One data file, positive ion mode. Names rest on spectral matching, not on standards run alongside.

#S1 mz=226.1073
90.9766;0.07
123.0442;0.11 (C7H7O2+ (loss of C4H9NO2))
131.0494;0.12 (C9H7O+ (loss of C2H9NO3))
147.0442;0.10 (C9H7O2+ (loss of C2H9NO2))
149.0598;1.00 (C9H9O2+ (loss of C2H7NO2))
150.0631;0.11
163.0752;0.04 (C10H11O2+ (loss of CH5NO2))
191.0706;0.26 (C11H11O3+ (loss of H2O + NH3))
209.0810;0.52 (C11H13O4+ (loss of NH3))
210.0844;0.08
Interpretation: Composition C11H16NO4+; not identified further. Estimated probability 1.00. Retention time: 2.4 min.

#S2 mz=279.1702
72.0810;0.04 (C4H10N+)
86.0965;0.29 (C5H12N+ (loss of C10H11NO3))
107.0491;0.04
120.0809;1.00 (C8H10N+ (loss of C7H13NO3))
121.0843;0.12
131.1295;0.03
132.1021;0.03 (C6H14NO2+ (loss of C9H9NO))
166.0863;0.05
222.0786;0.04
279.1704;0.07 (C15H23N2O3+ precursor)
Interpretation: [M+H]+ of H-Phe-Leu-OH (C15H22N2O3); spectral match. CC(C)CC(NC(=O)C(N)Cc1ccccc1)C(=O)O The isomer Phenylalanylisoleucine (CCC(C)C(NC(=O)C(N)Cc1ccccc1)C(=O)O) fits about as well. Retention time: 2.6 min.

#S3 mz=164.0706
55.0547;0.12 (C4H7+ (loss of C5H3NO2))
57.0703;0.15
89.0597;0.18
119.0857;0.10
123.0806;0.06
136.0760;1.00 (C8H10NO+ (loss of CO))
137.0793;0.08
139.9824;0.11
148.1122;0.11
164.0705;0.38 (C9H10NO2+ precursor)
Interpretation: Composition C9H10NO2+; not identified further. Estimated probability 1.00. Retention time: 2.7 min.
Structure candidates for C9H11NO3 [M+H-H2O]+, most likely first: Tyrosine, NC(Cc1ccc(O)cc1)C(=O)O 0.15; none of these 0.85

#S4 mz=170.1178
83.0856;0.14 (C6H11+ (loss of C3H5NO2))
88.9526;0.15
97.0649;0.31 (C6H9O+ (loss of C3H7NO))
100.1121;0.72 (C6H14N+ (loss of C3H2O2))
111.0806;0.30 (C7H11O+ (loss of C2H5NO))
125.0963;0.25 (C8H13O+ (loss of CH3NO))
130.9666;0.17
142.0865;0.18 (C7H12NO2+ (loss of C2H4))
148.9771;0.18
170.1176;1.00 (C9H16NO2+ precursor)
Interpretation: Composition C9H16NO2+; not identified further. Estimated probability 1.00. Retention time: 2.8 min.

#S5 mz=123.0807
56.9652;0.19
67.0546;0.02
70.0129;0.26
79.0180;1.00 (C5H3O+ (loss of C3H8))
81.0700;0.04
88.0232;0.39
95.0491;0.03
95.0856;0.03
100.0244;0.07
123.0806;0.75 (C8H11O+ precursor)
Interpretation: Ion C8H11O+, likely [M+H]+ of C8H10O; structure open. Estimated probability 0.99. Retention time: 2.8 min.

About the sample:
Species: Homo sapiens
Mass spectrometer: Q Exactive
Preparation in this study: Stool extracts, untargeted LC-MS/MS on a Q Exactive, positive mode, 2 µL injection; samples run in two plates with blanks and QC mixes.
This injection: method: positive mode, Q Exactive; clinical group: schizophrenia; material: stool
Data set: Schizophrenia and aging study
